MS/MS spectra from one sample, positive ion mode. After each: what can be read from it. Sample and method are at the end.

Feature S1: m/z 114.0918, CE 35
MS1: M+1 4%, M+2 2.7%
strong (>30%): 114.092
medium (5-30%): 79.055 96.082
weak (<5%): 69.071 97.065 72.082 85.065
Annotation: Composition C6H12NO+; not identified further. Confidence 1.00. It comes off at 15.6 min.
Assigned peaks: 69.071: C5H9+ (CH3NO lost) | 72.082: C4H10N+ (C2H2O lost) | 79.055: C6H7+ (H2O + NH3 lost) | 85.065: C5H9O+ (CH3N lost) | 96.082: C6H10N+ (H2O lost) | 97.065: C6H9O+ (NH3 lost) | 114.092: C6H12NO+ precursor

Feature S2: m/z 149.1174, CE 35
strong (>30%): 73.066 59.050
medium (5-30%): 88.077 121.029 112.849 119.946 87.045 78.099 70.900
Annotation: Likely formula C7H16O3 ([M+H]+, ion C7H17O3+). Likely class: Organooxygen compounds. Confidence 0.96. It comes off at 15.0 min.
Possible structures for C7H16O3 [M+H]+ (probability): 1-(1-methoxypropan-2-yloxy)propan-2-ol, COCC(C)OCC(C)O 10% | 2-(2-methoxypropoxy)propan-1-ol, COC(C)COC(C)CO 3% | something else 87%
Assigned peaks: 59.050: C3H7O+ (C4H10O2 lost) | 73.066: C4H9O+ (C3H8O2 lost) | 87.045: C4H7O2+ (C3H10O lost)

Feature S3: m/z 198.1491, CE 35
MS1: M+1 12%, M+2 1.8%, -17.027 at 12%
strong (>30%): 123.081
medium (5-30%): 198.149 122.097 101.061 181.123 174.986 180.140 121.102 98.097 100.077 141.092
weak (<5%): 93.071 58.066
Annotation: Composition C11H20NO2+; not identified further. Confidence 1.00. It comes off at 15.9 min.
Assigned peaks: 98.097: C6H12N+ | 100.077: C5H10NO+ (C6H10O lost) | 101.061: C5H9O2+ (C6H11N lost) | 121.102: C9H13+ (C2H7NO2 lost) | 122.097: C8H12N+ (C3H8O2 lost) | 123.081: C8H11O+ (C3H9NO lost) | 141.092: C8H13O2+ (C3H7N lost) | 180.140: C11H18NO+ (H2O lost) | 181.123: C11H17O2+ (NH3 lost) | 198.149: C11H20NO2+ precursor

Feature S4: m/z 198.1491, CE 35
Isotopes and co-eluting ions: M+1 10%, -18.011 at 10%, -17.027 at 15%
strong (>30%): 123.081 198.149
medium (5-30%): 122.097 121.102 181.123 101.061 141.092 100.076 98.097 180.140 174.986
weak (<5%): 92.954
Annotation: Composition C11H20NO2+; not identified further. Confidence 1.00. It comes off at 15.1 min.
Assigned peaks: 98.097: C6H12N+ | 100.076: C5H10NO+ (C6H10O lost) | 101.061: C5H9O2+ (C6H11N lost) | 121.102: C9H13+ (C2H7NO2 lost) | 122.097: C8H12N+ (C3H8O2 lost) | 123.081: C8H11O+ (C3H9NO lost) | 141.092: C8H13O2+ (C3H7N lost) | 180.140: C11H18NO+ (H2O lost) | 181.123: C11H17O2+ (NH3 lost) | 198.149: C11H20NO2+ precursor

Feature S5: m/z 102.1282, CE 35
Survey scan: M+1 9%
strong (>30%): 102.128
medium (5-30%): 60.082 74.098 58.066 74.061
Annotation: Composition C6H16N+; not identified further. Likely class: Organonitrogen compounds. Confidence 1.00. It comes off at 15.6 min.
Assigned peaks: 58.066: C3H8N+ (C3H8 lost) | 60.082: C3H10N+ (C3H6 lost) | 74.098: C4H12N+ (C2H4 lost) | 102.128: C6H16N+ precursor

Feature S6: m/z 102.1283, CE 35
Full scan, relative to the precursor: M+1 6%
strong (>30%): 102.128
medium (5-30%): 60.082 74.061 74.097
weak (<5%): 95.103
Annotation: Composition C6H16N+; not identified further. Likely class: Organonitrogen compounds. Confidence 0.95. It comes off at 15.2 min.
Assigned peaks: 60.082: C3H10N+ (C3H6 lost) | 74.097: C4H12N+ (C2H4 lost) | 102.128: C6H16N+ precursor

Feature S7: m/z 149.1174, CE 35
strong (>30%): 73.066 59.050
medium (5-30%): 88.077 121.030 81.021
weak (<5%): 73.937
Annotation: Likely formula C7H16O3 ([M+H]+, ion C7H17O3+). Likely class: Organooxygen compounds. Confidence 0.97. It comes off at 14.7 min.
Possible structures for C7H16O3 [M+H]+ (probability): 1-(1-methoxypropan-2-yloxy)propan-2-ol, COCC(C)OCC(C)O 10% | 2-(2-methoxypropoxy)propan-1-ol, COC(C)COC(C)CO 3% | something else 87%
Assigned peaks: 59.050: C3H7O+ (C4H10O2 lost) | 73.066: C4H9O+ (C3H8O2 lost)

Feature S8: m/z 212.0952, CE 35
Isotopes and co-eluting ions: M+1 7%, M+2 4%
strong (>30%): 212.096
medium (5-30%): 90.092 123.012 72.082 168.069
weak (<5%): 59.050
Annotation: Composition C7H18NO4S+; not identified further. Likely class: Organic sulfonic acids and derivatives. Confidence 1.00. It comes off at 15.9 min.
Possible structures for C7H17NO4S [M+H]+ (probability): C[N+](C)(CCO)CCCS(=O)(=O)[O-] 30% | something else 70%
Assigned peaks: 72.082: C4H10N+ | 90.092: C4H12NO+ | 123.012: C3H7O3S+ (C4H11NO lost) | 168.069: C5H14NO3S+ (C2H4O lost) | 212.096: C7H18NO4S+ precursor

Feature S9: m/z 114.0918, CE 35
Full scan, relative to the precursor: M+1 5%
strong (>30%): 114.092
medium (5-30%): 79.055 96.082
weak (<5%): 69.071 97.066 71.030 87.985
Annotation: Composition C6H12NO+; not identified further. Confidence 1.00. It comes off at 15.3 min.
Assigned peaks: 69.071: C5H9+ (CH3NO lost) | 79.055: C6H7+ (H2O + NH3 lost) | 96.082: C6H10N+ (H2O lost) | 97.066: C6H9O+ (NH3 lost) | 114.092: C6H12NO+ precursor

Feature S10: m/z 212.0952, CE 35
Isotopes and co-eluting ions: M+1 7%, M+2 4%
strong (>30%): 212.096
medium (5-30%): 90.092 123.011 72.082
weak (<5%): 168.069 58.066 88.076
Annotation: Composition C7H18NO4S+; not identified further. Likely class: Organic sulfonic acids and derivatives. Confidence 1.00. It comes off at 14.4 min.
Assigned peaks: 72.082: C4H10N+ | 90.092: C4H12NO+ | 123.011: C3H7O3S+ (C4H11NO lost) | 168.069: C5H14NO3S+ (C2H4O lost) | 212.096: C7H18NO4S+ precursor

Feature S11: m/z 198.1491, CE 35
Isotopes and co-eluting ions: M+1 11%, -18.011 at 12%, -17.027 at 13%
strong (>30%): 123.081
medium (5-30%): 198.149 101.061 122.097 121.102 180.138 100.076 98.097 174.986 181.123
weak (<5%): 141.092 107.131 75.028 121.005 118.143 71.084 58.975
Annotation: Composition C11H20NO2+; not identified further. Confidence 1.00. It comes off at 14.8 min.
Assigned peaks: 98.097: C6H12N+ | 100.076: C5H10NO+ (C6H10O lost) | 101.061: C5H9O2+ (C6H11N lost) | 121.102: C9H13+ (C2H7NO2 lost) | 122.097: C8H12N+ (C3H8O2 lost) | 123.081: C8H11O+ (C3H9NO lost) | 141.092: C8H13O2+ (C3H7N lost) | 180.138: C11H18NO+ (H2O lost) | 181.123: C11H17O2+ (NH3 lost) | 198.149: C11H20NO2+ precursor

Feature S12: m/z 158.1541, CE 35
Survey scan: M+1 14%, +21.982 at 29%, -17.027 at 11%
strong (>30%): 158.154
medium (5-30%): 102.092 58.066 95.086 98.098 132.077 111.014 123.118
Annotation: Composition C9H20NO+; not identified further. Confidence 0.91. It comes off at 15.7 min.
Possible structures for C9H19NO [M+H]+ (probability): 2,2,6,6-Tetramethyl-4-piperidinol, CC1(C)CC(O)CC(C)(C)N1 12% | something else 88%
Assigned peaks: 58.066: C3H8N+ | 95.086: C7H11+ (C2H9NO lost) | 98.098: C6H12N+ (C3H8O lost) | 102.092: C5H12NO+ (C4H8 lost) | 123.118: C9H15+ (H2O + NH3 lost) | 158.154: C9H20NO+ precursor

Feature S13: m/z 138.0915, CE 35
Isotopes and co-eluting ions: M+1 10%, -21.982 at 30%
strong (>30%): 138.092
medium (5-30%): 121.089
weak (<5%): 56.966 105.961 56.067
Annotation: Composition C8H12NO+; not identified further. Confidence 0.90. It comes off at 15.5 min.

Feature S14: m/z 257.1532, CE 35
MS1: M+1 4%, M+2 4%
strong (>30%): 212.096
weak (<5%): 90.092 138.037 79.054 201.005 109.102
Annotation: Not annotated. It comes off at 16.1 min.

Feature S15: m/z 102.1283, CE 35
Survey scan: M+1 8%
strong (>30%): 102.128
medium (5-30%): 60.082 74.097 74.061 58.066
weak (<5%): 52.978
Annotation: Composition C6H16N+; not identified further. Likely class: Organonitrogen compounds. Confidence 1.00. It comes off at 16.0 min.
Assigned peaks: 58.066: C3H8N+ (C3H8 lost) | 60.082: C3H10N+ (C3H6 lost) | 74.097: C4H12N+ (C2H4 lost) | 102.128: C6H16N+ precursor

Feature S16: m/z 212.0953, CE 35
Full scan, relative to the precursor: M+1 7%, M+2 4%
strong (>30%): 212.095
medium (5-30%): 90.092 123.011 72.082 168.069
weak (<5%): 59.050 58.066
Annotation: Composition C7H18NO4S+; not identified further. Likely class: Organic sulfonic acids and derivatives. Confidence 1.00. It comes off at 15.2 min.
Assigned peaks: 72.082: C4H10N+ | 90.092: C4H12NO+ | 123.011: C3H7O3S+ (C4H11NO lost) | 168.069: C5H14NO3S+ (C2H4O lost) | 212.095: C7H18NO4S+ precursor

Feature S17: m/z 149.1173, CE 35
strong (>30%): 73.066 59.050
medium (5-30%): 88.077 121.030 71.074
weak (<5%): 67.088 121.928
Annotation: Likely formula C7H16O3 ([M+H]+, ion C7H17O3+). Likely class: Organooxygen compounds. Confidence 0.97. It comes off at 15.6 min.
Possible structures for C7H16O3 [M+H]+ (probability): 1-(1-methoxypropan-2-yloxy)propan-2-ol, COCC(C)OCC(C)O 10% | 2-(2-methoxypropoxy)propan-1-ol, COC(C)COC(C)CO 3% | something else 87%
Assigned peaks: 59.050: C3H7O+ (C4H10O2 lost) | 73.066: C4H9O+ (C3H8O2 lost)

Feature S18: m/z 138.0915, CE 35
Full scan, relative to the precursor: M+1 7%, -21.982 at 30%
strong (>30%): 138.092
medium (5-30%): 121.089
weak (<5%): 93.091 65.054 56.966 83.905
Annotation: Composition C8H12NO+; not identified further. Confidence 0.94. It comes off at 14.4 min.

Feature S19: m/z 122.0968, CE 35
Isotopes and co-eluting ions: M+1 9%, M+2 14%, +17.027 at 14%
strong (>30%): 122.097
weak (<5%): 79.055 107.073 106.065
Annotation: Likely formula C8H11N ([M+H]+, ion C8H12N+). Likely class: Pyridines and derivatives. Confidence 0.95. It comes off at 15.7 min.
Possible structures for C8H11N [M+H]+ (probability): 2,4,6-Trimethylpyridine, Cc1cc(C)nc(C)c1 21% | 2,3,6-trimethylpyridine, Cc1ccc(C)c(C)n1 4% | something else 75%
Assigned peaks: 79.055: C6H7+ (C2H5N lost) | 106.065: C7H8N+ (CH4 lost) | 122.097: C8H12N+ precursor

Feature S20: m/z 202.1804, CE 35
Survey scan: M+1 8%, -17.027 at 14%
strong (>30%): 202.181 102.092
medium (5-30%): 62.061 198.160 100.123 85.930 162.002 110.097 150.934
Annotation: Likely formula C11H23NO2 ([M+H]+, ion C11H24NO2+). Confidence 0.94. It comes off at 15.2 min.
Possible structures for C11H23NO2 [M+H]+ (probability): 4-Hydroxy-1-(2-hydroxyethyl)-2,2,6,6-tetramethylpiperidine, CC1(C)CC(O)CC(C)(C)N1CCO 19% | 1-(2-hydroxyethyl)-2,2,5,5-tetramethylpiperidin-4-ol, CC1(C)CN(CCO)C(C)(C)CC1O 4% | 1-(2-hydroxyethyl)-2,2,6,6-tetramethylpiperidin-3-ol, CC1(C)CCC(O)C(C)(C)N1CCO 4% | 2,2-diethyl-1-hydroxy-6,6-dimethylpiperidin-4-ol, CCC1(CC)CC(O)CC(C)(C)N1O 4% | 1-(2-hydroxyethyl)-2,2,5,6-tetramethylpiperidin-4-ol, CC1C(O)CC(C)(C)N(CCO)C1C 4% | something else 65%
Assigned peaks: 62.061: C2H8NO+ | 102.092: C5H12NO+ | 110.097: C7H12N+ (C4H12O2 lost) | 202.181: C11H24NO2+ precursor

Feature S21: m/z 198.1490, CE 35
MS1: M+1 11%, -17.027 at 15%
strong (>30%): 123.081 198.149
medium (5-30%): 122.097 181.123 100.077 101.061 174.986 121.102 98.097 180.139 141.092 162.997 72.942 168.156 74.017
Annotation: Composition C11H20NO2+; not identified further. Confidence 1.00. It comes off at 15.5 min.
Assigned peaks: 98.097: C6H12N+ | 100.077: C5H10NO+ (C6H10O lost) | 101.061: C5H9O2+ (C6H11N lost) | 121.102: C9H13+ (C2H7NO2 lost) | 122.097: C8H12N+ (C3H8O2 lost) | 123.081: C8H11O+ (C3H9NO lost) | 141.092: C8H13O2+ (C3H7N lost) | 180.139: C11H18NO+ (H2O lost) | 181.123: C11H17O2+ (NH3 lost) | 198.149: C11H20NO2+ precursor

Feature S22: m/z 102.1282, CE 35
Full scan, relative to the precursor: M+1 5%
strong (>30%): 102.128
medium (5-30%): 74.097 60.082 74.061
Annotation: Composition C6H16N+; not identified further. Likely class: Organonitrogen compounds. Confidence 1.00. It comes off at 14.7 min.
Assigned peaks: 60.082: C3H10N+ (C3H6 lost) | 74.097: C4H12N+ (C2H4 lost) | 102.128: C6H16N+ precursor

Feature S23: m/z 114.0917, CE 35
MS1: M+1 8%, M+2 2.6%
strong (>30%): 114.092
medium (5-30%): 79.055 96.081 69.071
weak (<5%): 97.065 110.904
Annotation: Composition C6H12NO+; not identified further. Confidence 1.00. It comes off at 14.9 min.
Assigned peaks: 69.071: C5H9+ (CH3NO lost) | 79.055: C6H7+ (H2O + NH3 lost) | 96.081: C6H10N+ (H2O lost) | 97.065: C6H9O+ (NH3 lost) | 114.092: C6H12NO+ precursor

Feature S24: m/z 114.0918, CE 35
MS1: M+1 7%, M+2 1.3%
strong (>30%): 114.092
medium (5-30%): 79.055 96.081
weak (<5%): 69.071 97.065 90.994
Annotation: Composition C6H12NO+; not identified further. Confidence 1.00. It comes off at 14.5 min.
Assigned peaks: 69.071: C5H9+ (CH3NO lost) | 79.055: C6H7+ (H2O + NH3 lost) | 96.081: C6H10N+ (H2O lost) | 97.065: C6H9O+ (NH3 lost) | 114.092: C6H12NO+ precursor

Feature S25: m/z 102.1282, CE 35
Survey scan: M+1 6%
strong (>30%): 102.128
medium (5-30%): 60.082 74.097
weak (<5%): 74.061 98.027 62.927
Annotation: Composition C6H16N+; not identified further. Likely class: Organonitrogen compounds. Confidence 0.95. It comes off at 14.3 min.
Assigned peaks: 60.082: C3H10N+ (C3H6 lost) | 74.097: C4H12N+ (C2H4 lost) | 102.128: C6H16N+ precursor

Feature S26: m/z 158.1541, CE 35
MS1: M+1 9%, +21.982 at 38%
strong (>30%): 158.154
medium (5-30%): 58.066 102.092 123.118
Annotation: Composition C9H20NO+; not identified further. Confidence 0.97. It comes off at 14.5 min.
Possible structures for C9H19NO [M+H]+ (probability): 2,2,6,6-Tetramethyl-4-piperidinol, CC1(C)CC(O)CC(C)(C)N1 37% | something else 63%
Assigned peaks: 58.066: C3H8N+ | 102.092: C5H12NO+ (C4H8 lost) | 123.118: C9H15+ (H2O + NH3 lost) | 158.154: C9H20NO+ precursor

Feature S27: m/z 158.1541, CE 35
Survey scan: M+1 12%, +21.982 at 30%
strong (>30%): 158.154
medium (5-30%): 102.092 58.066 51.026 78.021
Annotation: Composition C9H20NO+; not identified further. Confidence 0.94. It comes off at 14.1 min.
Possible structures for C9H19NO [M+H]+ (probability): 2-ethyl-4,4,6-trimethyl-1,3-oxazinane, CCC1NC(C)(C)CC(C)O1 14% | 2,2,6,6-Tetramethyl-4-piperidinol, CC1(C)CC(O)CC(C)(C)N1 7% | something else 79%
Assigned peaks: 58.066: C3H8N+ | 102.092: C5H12NO+ (C4H8 lost) | 158.154: C9H20NO+ precursor

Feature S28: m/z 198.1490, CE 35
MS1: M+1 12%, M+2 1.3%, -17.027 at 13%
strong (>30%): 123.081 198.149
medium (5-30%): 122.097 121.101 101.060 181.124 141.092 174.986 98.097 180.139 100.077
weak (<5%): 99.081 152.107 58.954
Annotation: Composition C11H20NO2+; not identified further. Confidence 1.00. It comes off at 14.4 min.
Assigned peaks: 98.097: C6H12N+ | 100.077: C5H10NO+ (C6H10O lost) | 101.060: C5H9O2+ (C6H11N lost) | 121.101: C9H13+ (C2H7NO2 lost) | 122.097: C8H12N+ (C3H8O2 lost) | 123.081: C8H11O+ (C3H9NO lost) | 141.092: C8H13O2+ (C3H7N lost) | 180.139: C11H18NO+ (H2O lost) | 181.124: C11H17O2+ (NH3 lost) | 198.149: C11H20NO2+ precursor

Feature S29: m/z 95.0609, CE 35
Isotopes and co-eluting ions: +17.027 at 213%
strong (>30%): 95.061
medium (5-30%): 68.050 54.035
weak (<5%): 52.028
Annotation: Composition C5H7N2+; not identified further. Confidence 0.99. It comes off at 14.9 min.
Assigned peaks: 54.035: C3H4N+ (C2H3N lost) | 68.050: C4H6N+ (HCN lost) | 95.061: C5H7N2+ precursor

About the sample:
Sample origin: Mus musculus
MS platform: Thermo Q Exactive Orbitrap
Material: primary NK cells from spleen
Treatment: IL-2 and IL-15 stimulation
Data set: Primary human and mouse NK cell metabolomics
